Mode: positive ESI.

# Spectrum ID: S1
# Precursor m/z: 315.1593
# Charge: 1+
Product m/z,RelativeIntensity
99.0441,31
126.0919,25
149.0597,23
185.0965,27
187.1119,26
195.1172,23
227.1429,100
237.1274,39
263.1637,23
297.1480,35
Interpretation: Ion formula C19H23O4+; adduct and structure open. Eluted at 3.1 min.
Peak assignments: 297.1480: C19H21O3+ loss of H2O; 237.1274: C17H17O+ loss of C2H6O3; 227.1429: C16H19O+ loss of C3H4O3; 195.1172: C15H15+; 187.1119: C13H15O+; 185.0965: C13H13O+; 149.0597: C9H9O2+; 99.0441: C5H7O2+

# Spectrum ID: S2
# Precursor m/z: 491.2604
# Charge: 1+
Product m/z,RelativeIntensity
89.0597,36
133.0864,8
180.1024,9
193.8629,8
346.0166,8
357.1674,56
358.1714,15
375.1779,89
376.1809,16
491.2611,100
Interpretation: Ion C25H40NaO8+, likely [M+Na]+ of C25H40O8; structure open. Eluted at 3.2 min.
Peak assignments: 491.2611: C25H40NaO8+ precursor; 375.1779: C19H28NaO6+; 357.1674: C19H26NaO5+; 133.0864: C6H13O3+; 89.0597: C4H9O2+

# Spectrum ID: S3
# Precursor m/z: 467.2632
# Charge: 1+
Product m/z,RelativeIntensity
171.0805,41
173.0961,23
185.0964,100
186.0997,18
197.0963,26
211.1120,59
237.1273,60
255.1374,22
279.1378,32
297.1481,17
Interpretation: Ion C25H39O8+, likely [M+H]+ of C25H38O8; structure open. Eluted at 3.3 min.
Peak assignments: 255.1374: C17H19O2+; 237.1273: C17H17O+; 211.1120: C15H15O+; 197.0963: C14H13O+; 185.0964: C13H13O+; 173.0961: C12H13O+; 171.0805: C12H11O+

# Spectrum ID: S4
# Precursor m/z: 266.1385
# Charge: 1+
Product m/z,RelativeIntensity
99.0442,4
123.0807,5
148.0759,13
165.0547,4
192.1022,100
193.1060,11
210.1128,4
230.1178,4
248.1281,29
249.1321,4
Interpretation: Ion formula C14H20NO4+; adduct and structure open. Eluted at 3.4 min.
Peak assignments: 248.1281: C14H18NO3+ loss of H2O; 230.1178: C14H16NO2+ loss of 2 H2O; 192.1022: C11H14NO2+ loss of C3H6O2; 148.0759: C9H10NO+; 123.0807: C8H11O+; 99.0442: C5H7O2+

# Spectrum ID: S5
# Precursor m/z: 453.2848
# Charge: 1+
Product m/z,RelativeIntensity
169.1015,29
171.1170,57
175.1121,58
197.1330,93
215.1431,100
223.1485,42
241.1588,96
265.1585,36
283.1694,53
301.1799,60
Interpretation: Ion C25H41O7+, likely [M+H]+ of C25H40O7; structure open. Eluted at 3.4 min.
Peak assignments: 241.1588: C17H21O+; 223.1485: C17H19+; 215.1431: C15H19O+; 197.1330: C15H17+; 175.1121: C12H15O+; 171.1170: C13H15+; 169.1015: C13H13+
Chance of each structure for C25H40O7 [M+H]+: CCC(C)(C)C(=O)OC1CC(C)C(O)C2=CC(O)C(C)C(CCC3CC(O)CC(=O)O3)C21: 0.09; CCC(C)(C)C(=O)OC1CC(CO)C=C2C=CC(C)C(CCC(O)CC(O)CC(=O)O)C21: 0.07; none of these: 0.84
